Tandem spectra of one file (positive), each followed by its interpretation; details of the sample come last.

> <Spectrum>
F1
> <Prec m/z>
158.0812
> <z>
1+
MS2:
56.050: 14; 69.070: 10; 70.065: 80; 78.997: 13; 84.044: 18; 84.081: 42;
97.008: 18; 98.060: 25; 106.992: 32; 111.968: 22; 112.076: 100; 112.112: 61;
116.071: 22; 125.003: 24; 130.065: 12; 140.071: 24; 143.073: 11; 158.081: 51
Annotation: Composition C7H12NO3+; not identified further. Estimated probability 1.00. It comes off at 79 s.
Fragment ions: 158.081: C7H12NO3+ precursor; 140.071: C7H10NO2+ (H2O lost); 116.071: C5H10NO2+ (C2H2O lost); 112.076: C6H10NO+ (CH2O2 lost); 98.060: C5H8NO+ (C2H4O2 lost); 84.081: C5H10N+ (C2H2O3 lost); 84.044: C4H6NO+ (C3H6O2 lost); 70.065: C4H8N+ (C3H4O3 lost); 69.070: C5H9+ (C2H3NO3 lost); 56.050: C3H6N+

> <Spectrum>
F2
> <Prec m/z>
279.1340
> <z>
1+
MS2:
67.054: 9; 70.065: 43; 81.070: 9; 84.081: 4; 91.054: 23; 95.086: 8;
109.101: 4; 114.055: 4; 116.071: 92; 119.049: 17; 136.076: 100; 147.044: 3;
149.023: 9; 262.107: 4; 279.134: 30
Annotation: Neutral formula C14H18N2O4 ([M+H]+); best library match tyrosyl-proline, SMILES NC(Cc1ccc(O)cc1)C(=O)N1CCCC1C(=O)O. It comes off at 72 s.
Fragment ions: 279.134: C14H19N2O4+ precursor; 262.107: C14H16NO4+ (NH3 lost); 149.023: C8H5O3+; 147.044: C9H7O2+; 136.076: C8H10NO+ tyrosine immonium; 119.049: C8H7O+; 116.071: C5H10NO2+ (*N1CCCC1C(=O)O); 114.055: C5H8NO2+ (*N1CCCC1C(=O)O); 91.054: C7H7+ benzyl/tropylium; 84.081: C5H10N+; 70.065: C4H8N+ pyrrolinium (proline/pyrrolidine immonium)

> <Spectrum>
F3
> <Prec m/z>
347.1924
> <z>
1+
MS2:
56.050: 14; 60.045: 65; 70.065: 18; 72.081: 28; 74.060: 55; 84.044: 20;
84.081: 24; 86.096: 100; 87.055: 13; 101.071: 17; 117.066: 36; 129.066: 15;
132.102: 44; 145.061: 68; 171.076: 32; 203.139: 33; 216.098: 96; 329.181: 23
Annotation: C14H27N4O6+; most likely C14H26N4O6 as [M+H]+. No structure assigned. Likely class: Polypeptides. Estimated probability 0.99. It comes off at 73 s.
Fragment ions: 329.181: C14H25N4O5+ (H2O lost); 216.098: C8H14N3O4+; 203.139: C9H19N2O3+; 171.076: C7H11N2O3+; 145.061: C5H9N2O3+; 132.102: C6H14NO2+; 129.066: C5H9N2O2+; 117.066: C4H9N2O2+; 101.071: C4H9N2O+; 87.055: C3H7N2O+; 86.096: C5H12N+; 84.081: C5H10N+; 84.044: C4H6NO+; 74.060: C3H8NO+; 72.081: C4H10N+; 70.065: C4H8N+; 60.045: C2H6NO+; 56.050: C3H6N+

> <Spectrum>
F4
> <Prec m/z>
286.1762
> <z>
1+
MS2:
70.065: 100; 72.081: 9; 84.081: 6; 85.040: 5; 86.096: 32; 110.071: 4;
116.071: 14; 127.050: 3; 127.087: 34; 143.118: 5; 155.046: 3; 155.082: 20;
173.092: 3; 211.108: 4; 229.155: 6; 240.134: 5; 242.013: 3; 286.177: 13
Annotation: C13H24N3O4+; most likely C13H23N3O4 as [M+H]+. No structure assigned. Estimated probability 0.98. It comes off at 79 s.
Candidates for C13H23N3O4 [M+H]+, with the chance of each: Gly-Pro-Ile, CCC(C)C(NC(=O)C1CCCN1C(=O)CN)C(=O)O (0.16); Gly-Pro-Leu, CC(C)CC(NC(=O)C1CCCN1C(=O)CN)C(=O)O (0.10); not listed (0.74)
Fragment ions: 286.177: C13H24N3O4+ precursor; 240.134: C11H18N3O3+ (C2H6O lost); 229.155: C11H21N2O3+ (C2H3NO lost); 211.108: C10H15N2O3+ (C3H9NO lost); 155.082: C7H11N2O2+; 143.118: C7H15N2O+; 127.087: C6H11N2O+; 116.071: C5H10NO2+; 110.071: C5H8N3+; 86.096: C5H12N+; 85.040: C3H5N2O+; 84.081: C5H10N+; 72.081: C4H10N+; 70.065: C4H8N+

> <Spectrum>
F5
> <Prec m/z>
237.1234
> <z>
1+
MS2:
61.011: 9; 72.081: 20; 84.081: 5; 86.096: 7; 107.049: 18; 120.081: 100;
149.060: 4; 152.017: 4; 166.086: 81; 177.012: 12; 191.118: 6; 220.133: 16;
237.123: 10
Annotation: C12H17N2O3+; most likely C12H16N2O3 as [M+H]+. No structure assigned. Likely class: Carboxylic acids and derivatives. Estimated probability 0.95. It comes off at 75 s.
Candidates for C12H16N2O3 [M+H]+, with the chance of each: Ala-phe, CC(N)C(=O)NC(Cc1ccccc1)C(=O)O (0.29); not listed (0.71)
Fragment ions: 237.123: C12H17N2O3+ precursor; 191.118: C11H15N2O+ (CH2O2 lost); 166.086: C9H12NO2+ (C3H5NO lost); 149.060: C9H9O2+ (C3H8N2O lost); 120.081: C8H10N+; 107.049: C7H7O+; 86.096: C5H12N+; 84.081: C5H10N+; 72.081: C4H10N+

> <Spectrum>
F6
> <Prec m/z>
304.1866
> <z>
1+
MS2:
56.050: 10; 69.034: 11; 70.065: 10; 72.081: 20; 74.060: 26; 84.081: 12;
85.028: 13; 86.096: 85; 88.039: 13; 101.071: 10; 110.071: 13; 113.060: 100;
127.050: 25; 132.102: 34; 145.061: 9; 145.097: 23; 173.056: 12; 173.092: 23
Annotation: C13H26N3O5+; most likely C13H25N3O5 as [M+H]+. No structure assigned. Estimated probability 0.98. It comes off at 59 s.
Candidates for C13H25N3O5 [M+H]+, with the chance of each: Thr-Ala-Ile, CCC(C)C(NC(=O)C(C)NC(=O)C(N)C(C)O)C(=O)O (0.23); Ala-Thr-Ile, CCC(C)C(NC(=O)C(NC(=O)C(C)N)C(C)O)C(=O)O (0.03); not listed (0.74)
Fragment ions: 173.092: C7H13N2O3+; 173.056: C6H9N2O4+; 145.097: C6H13N2O2+; 145.061: C5H9N2O3+; 132.102: C6H14NO2+; 127.050: C5H7N2O2+; 113.060: C6H9O2+; 110.071: C5H8N3+; 101.071: C4H9N2O+; 88.039: C3H6NO2+; 86.096: C5H12N+; 85.028: C4H5O2+; 84.081: C5H10N+; 74.060: C3H8NO+; 72.081: C4H10N+; 70.065: C4H8N+; 69.034: C4H5O+; 56.050: C3H6N+

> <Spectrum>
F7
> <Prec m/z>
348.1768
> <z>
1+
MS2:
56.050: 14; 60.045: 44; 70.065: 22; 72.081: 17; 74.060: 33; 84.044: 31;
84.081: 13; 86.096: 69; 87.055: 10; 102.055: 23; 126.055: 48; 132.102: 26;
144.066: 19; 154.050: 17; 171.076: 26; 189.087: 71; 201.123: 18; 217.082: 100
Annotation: C14H26N3O7+; most likely C14H25N3O7 as [M+H]+. No structure assigned. Estimated probability 0.97. It comes off at 83 s.
Fragment ions: 217.082: C8H13N2O5+; 201.123: C9H17N2O3+; 189.087: C7H13N2O4+; 171.076: C7H11N2O3+; 154.050: C7H8NO3+; 144.066: C6H10NO3+; 132.102: C6H14NO2+; 126.055: C6H8NO2+; 102.055: C4H8NO2+; 87.055: C3H7N2O+; 86.096: C5H12N+; 84.081: C5H10N+; 84.044: C4H6NO+; 74.060: C3H8NO+; 72.081: C4H10N+; 70.065: C4H8N+; 60.045: C2H6NO+; 56.050: C3H6N+

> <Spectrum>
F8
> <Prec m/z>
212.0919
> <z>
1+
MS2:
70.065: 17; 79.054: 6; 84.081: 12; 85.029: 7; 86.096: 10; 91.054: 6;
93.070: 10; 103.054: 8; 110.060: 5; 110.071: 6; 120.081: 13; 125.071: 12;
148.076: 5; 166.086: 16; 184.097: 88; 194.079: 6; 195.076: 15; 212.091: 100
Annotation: Composition C10H14NO4+; not identified further. Estimated probability 0.95. It comes off at 73 s.
Fragment ions: 212.091: C10H14NO4+ precursor; 184.097: C9H14NO3+ (CO lost); 166.086: C9H12NO2+ (CH2O2 lost); 148.076: C9H10NO+ (CH2O2 + H2O lost); 120.081: C8H10N+ (C2H4O4 lost); 110.060: C6H8NO+; 103.054: C8H7+; 93.070: C7H9+; 91.054: C7H7+; 85.029: C4H5O2+; 84.081: C5H10N+; 79.054: C6H7+; 70.065: C4H8N+

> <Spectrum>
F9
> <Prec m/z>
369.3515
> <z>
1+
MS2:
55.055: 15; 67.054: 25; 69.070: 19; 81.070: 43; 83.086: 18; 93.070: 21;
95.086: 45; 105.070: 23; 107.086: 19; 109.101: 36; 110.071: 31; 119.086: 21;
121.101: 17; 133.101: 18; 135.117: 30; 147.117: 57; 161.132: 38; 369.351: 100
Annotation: The ion is best explained as C27H45+. It comes off at 80 s.
Fragment ions: 369.351: C27H45+ precursor; 161.132: C12H17+; 147.117: C11H15+; 135.117: C10H15+; 133.101: C10H13+; 121.101: C9H13+; 119.086: C9H11+; 109.101: C8H13+; 107.086: C8H11+; 105.070: C8H9+; 95.086: C7H11+; 93.070: C7H9+; 83.086: C6H11+; 81.070: C6H9+; 69.070: C5H9+; 67.054: C5H7+; 55.055: C4H7+

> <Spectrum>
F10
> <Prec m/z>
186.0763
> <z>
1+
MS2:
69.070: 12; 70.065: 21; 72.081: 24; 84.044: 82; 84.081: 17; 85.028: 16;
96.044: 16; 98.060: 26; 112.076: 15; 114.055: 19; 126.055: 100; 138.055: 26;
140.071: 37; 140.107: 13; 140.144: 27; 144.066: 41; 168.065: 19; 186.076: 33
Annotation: Composition C8H12NO4+; not identified further. Estimated probability 1.00. It comes off at 85 s.
Fragment ions: 186.076: C8H12NO4+ precursor; 168.065: C8H10NO3+ (H2O lost); 144.066: C6H10NO3+ (C2H2O lost); 140.071: C7H10NO2+ (CH2O2 lost); 138.055: C7H8NO2+ (CH4O2 lost); 126.055: C6H8NO2+ (C2H4O2 lost); 114.055: C5H8NO2+ (C3H4O2 lost); 112.076: C6H10NO+ (C2H2O3 lost); 98.060: C5H8NO+ (C3H4O3 lost); 96.044: C5H6NO+ (C3H6O3 lost); 85.028: C4H5O2+; 84.081: C5H10N+; 84.044: C4H6NO+; 72.081: C4H10N+; 70.065: C4H8N+; 69.070: C5H9+

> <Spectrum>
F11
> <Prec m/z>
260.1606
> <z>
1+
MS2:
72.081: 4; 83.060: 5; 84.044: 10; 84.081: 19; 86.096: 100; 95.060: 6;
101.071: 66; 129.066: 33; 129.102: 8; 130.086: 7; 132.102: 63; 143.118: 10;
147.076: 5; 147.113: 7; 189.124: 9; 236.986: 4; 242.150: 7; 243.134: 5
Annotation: C11H22N3O4+; most likely C11H21N3O4 as [M+H]+. No structure assigned. Likely class: Carboxylic acids and derivatives. Estimated probability 0.98. It comes off at 67 s.
Fragment ions: 243.134: C11H19N2O4+ (NH3 lost); 242.150: C11H20N3O3+ (H2O lost); 189.124: C8H17N2O3+ (C3H5NO lost); 147.113: C6H15N2O2+; 147.076: C5H11N2O3+; 143.118: C7H15N2O+; 132.102: C6H14NO2+; 130.086: C6H12NO2+; 129.102: C6H13N2O+; 129.066: C5H9N2O2+; 101.071: C4H9N2O+; 95.060: C5H7N2+; 86.096: C5H12N+; 84.081: C5H10N+; 84.044: C4H6NO+; 83.060: C4H7N2+; 72.081: C4H10N+

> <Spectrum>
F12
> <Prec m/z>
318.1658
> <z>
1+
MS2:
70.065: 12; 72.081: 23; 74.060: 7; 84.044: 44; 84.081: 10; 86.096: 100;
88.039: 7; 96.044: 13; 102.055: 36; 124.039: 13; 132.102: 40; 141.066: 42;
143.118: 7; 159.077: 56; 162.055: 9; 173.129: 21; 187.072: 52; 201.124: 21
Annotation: C13H24N3O6+; most likely C13H23N3O6 as [M+H]+. No structure assigned. Likely class: Carboxylic acids and derivatives. Estimated probability 0.95. It comes off at 75 s.
Candidates for C13H23N3O6 [M+H]+, with the chance of each: Glu-Gly-Leu, CC(C)CC(NC(=O)CNC(=O)C(N)CCC(=O)O)C(=O)O (0.16); Glu-Gly-Ile, CCC(C)C(NC(=O)CNC(=O)C(N)CCC(=O)O)C(=O)O (0.08); not listed (0.76)
Fragment ions: 201.124: C9H17N2O3+; 187.072: C7H11N2O4+; 173.129: C8H17N2O2+; 162.055: C9H8NO2+; 159.077: C6H11N2O3+; 143.118: C7H15N2O+; 141.066: C6H9N2O2+; 132.102: C6H14NO2+; 124.039: C6H6NO2+; 102.055: C4H8NO2+; 96.044: C5H6NO+; 88.039: C3H6NO2+; 86.096: C5H12N+; 84.081: C5H10N+; 84.044: C4H6NO+; 74.060: C3H8NO+; 72.081: C4H10N+; 70.065: C4H8N+

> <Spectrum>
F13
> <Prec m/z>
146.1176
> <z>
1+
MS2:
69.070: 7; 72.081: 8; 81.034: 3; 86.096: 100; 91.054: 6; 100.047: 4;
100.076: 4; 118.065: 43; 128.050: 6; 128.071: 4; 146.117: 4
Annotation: Composition C7H16NO2+; not identified further. Likely class: Carboxylic acids and derivatives. Estimated probability 1.00. It comes off at 71 s.
Fragment ions: 146.117: C7H16NO2+ precursor; 86.096: C5H12N+ (C2H4O2 lost); 72.081: C4H10N+ (C3H6O2 lost); 69.070: C5H9+ (C2H7NO2 lost)

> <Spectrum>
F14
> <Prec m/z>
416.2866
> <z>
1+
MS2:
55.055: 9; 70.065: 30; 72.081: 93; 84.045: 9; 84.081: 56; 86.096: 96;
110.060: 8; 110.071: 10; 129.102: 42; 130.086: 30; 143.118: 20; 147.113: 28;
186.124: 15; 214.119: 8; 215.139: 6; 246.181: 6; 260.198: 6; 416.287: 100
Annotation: C19H38N5O5+; most likely C19H37N5O5 as [M+H]+. No structure assigned. Likely class: Polypeptides. Estimated probability 0.97. It comes off at 73 s.
Fragment ions: 416.287: C19H38N5O5+ precursor; 260.198: C12H26N3O3+; 246.181: C11H24N3O3+; 215.139: C10H19N2O3+; 214.119: C9H16N3O3+; 186.124: C8H16N3O2+; 147.113: C6H15N2O2+; 143.118: C7H15N2O+; 130.086: C6H12NO2+; 129.102: C6H13N2O+; 110.071: C5H8N3+; 110.060: C6H8NO+; 86.096: C5H12N+; 84.081: C5H10N+; 84.045: C4H6NO+; 72.081: C4H10N+; 70.065: C4H8N+; 55.055: C4H7+

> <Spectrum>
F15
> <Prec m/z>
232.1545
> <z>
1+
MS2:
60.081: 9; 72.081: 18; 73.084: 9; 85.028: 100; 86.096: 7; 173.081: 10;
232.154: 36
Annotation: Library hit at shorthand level: CAR 4:0 | C11H22NO4 | [M]+. Class: acylcarnitine. It comes off at 58 s.
Fragment ions: 232.154: C11H22NO4+ precursor; 173.081: C8H13O4+ (C3H9N lost); 85.028: C4H5O2+; 60.081: C3H10N+

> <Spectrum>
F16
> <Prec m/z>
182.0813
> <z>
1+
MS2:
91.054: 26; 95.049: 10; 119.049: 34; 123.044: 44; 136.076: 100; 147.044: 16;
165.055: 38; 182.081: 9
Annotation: Composition C9H12NO3+; not identified further. Likely class: Carboxylic acids and derivatives. Estimated probability 1.00. It comes off at 60 s.
Fragment ions: 182.081: C9H12NO3+ precursor; 165.055: C9H9O3+ (NH3 lost); 147.044: C9H7O2+ (H2O + NH3 lost); 136.076: C8H10NO+ (CH2O2 lost); 123.044: C7H7O2+ (C2H5NO lost); 119.049: C8H7O+ (CH5NO2 lost); 95.049: C6H7O+ (C3H5NO2 lost); 91.054: C7H7+ (C2H5NO3 lost)

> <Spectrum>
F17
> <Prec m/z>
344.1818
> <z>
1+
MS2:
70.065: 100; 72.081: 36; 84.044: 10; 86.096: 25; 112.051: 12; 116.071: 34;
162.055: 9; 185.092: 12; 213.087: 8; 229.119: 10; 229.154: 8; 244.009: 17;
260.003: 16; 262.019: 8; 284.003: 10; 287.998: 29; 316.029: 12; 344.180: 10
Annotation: Composition C15H26N3O6+; not identified further. Another ion of the same compound would help confirm this. Estimated probability 0.94. It comes off at 60 s.
Fragment ions: 344.180: C15H26N3O6+ precursor; 229.154: C11H21N2O3+; 229.119: C10H17N2O4+; 213.087: C9H13N2O4+; 185.092: C8H13N2O3+; 162.055: C9H8NO2+; 116.071: C5H10NO2+; 112.051: C4H6N3O+; 86.096: C5H12N+; 84.044: C4H6NO+; 72.081: C4H10N+; 70.065: C4H8N+

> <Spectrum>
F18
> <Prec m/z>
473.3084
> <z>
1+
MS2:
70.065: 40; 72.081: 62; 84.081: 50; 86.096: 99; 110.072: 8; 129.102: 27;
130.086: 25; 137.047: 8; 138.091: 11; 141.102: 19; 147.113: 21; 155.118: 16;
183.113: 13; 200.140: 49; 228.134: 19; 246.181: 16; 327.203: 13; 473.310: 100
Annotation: C21H41N6O6+; most likely C21H40N6O6 as [M+H]+. No structure assigned. Likely class: Polypeptides. Estimated probability 1.00. It comes off at 64 s.
Candidates for C21H40N6O6 [M+H]+, with the chance of each: CC(C)CC(NC(=O)C(N)CC(N)=O)C(=O)NC(C(=O)NC(CCCCN)C(=O)O)C(C)C (in silico) (0.17); CCC(C)C(NC(=O)C(N)CC(N)=O)C(=O)NC(C(=O)NC(CCCCN)C(=O)O)C(C)C (in silico) (0.05); not listed (0.78)
Fragment ions: 473.310: C21H41N6O6+ precursor; 327.203: C15H27N4O4+; 246.181: C11H24N3O3+; 228.134: C10H18N3O3+; 200.140: C9H18N3O2+; 183.113: C9H15N2O2+; 155.118: C8H15N2O+; 147.113: C6H15N2O2+; 141.102: C7H13N2O+; 138.091: C8H12NO+; 137.047: C5H5N4O+; 130.086: C6H12NO2+; 129.102: C6H13N2O+; 110.072: C5H8N3+; 86.096: C5H12N+; 84.081: C5H10N+; 72.081: C4H10N+; 70.065: C4H8N+

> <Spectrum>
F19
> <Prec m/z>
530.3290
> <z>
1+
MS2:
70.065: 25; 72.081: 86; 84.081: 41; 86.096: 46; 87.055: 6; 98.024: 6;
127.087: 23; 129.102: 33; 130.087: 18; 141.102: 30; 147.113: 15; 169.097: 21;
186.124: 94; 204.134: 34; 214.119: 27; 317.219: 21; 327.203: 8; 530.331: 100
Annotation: C23H44N7O7+; most likely C23H43N7O7 as [M+H]+. No structure assigned. Likely class: Polypeptides. Estimated probability 1.00. It comes off at 65 s.
Fragment ions: 530.331: C23H44N7O7+ precursor; 327.203: C15H27N4O4+; 317.219: C14H29N4O4+; 214.119: C9H16N3O3+; 204.134: C8H18N3O3+; 186.124: C8H16N3O2+; 169.097: C8H13N2O2+; 147.113: C6H15N2O2+; 141.102: C7H13N2O+; 130.087: C6H12NO2+; 129.102: C6H13N2O+; 127.087: C6H11N2O+; 98.024: C4H4NO2+; 87.055: C3H7N2O+; 86.096: C5H12N+; 84.081: C5H10N+; 72.081: C4H10N+; 70.065: C4H8N+

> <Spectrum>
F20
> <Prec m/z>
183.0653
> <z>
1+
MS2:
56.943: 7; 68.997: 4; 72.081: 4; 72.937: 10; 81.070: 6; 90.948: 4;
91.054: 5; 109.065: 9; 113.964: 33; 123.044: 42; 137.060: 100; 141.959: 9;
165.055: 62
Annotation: C9H11O4+; most likely C9H10O4 as [M+H]+. No structure assigned. Estimated probability 0.98. It comes off at 84 s.
Candidates for C9H10O4 [M+H]+, with the chance of each: 3,5-Dihydroxyphenylpropionoic acid, O=C(O)CCc1cc(O)cc(O)c1 (0.49); Dictyofuran A, Cc1cc2c(o1)CC(O)C(O)C2=O (0.04); not listed (0.47)
Fragment ions: 165.055: C9H9O3+ (H2O lost); 137.060: C8H9O2+ (CH2O2 lost); 123.044: C7H7O2+ (C2H4O2 lost); 109.065: C7H9O+ (C2H2O3 lost); 91.054: C7H7+ (C2H4O4 lost); 81.070: C6H9+

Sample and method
Source: Mus musculus
Instrument: Q Exactive
Run details: material: colon contents; treatment: Trypanosoma cruzi infection; time: 12 days post infection; method: reverse phase C8, positive ESI, Q Exactive Plus, ddMS2
Dataset: Mice GIMap Large-Intestine Positive
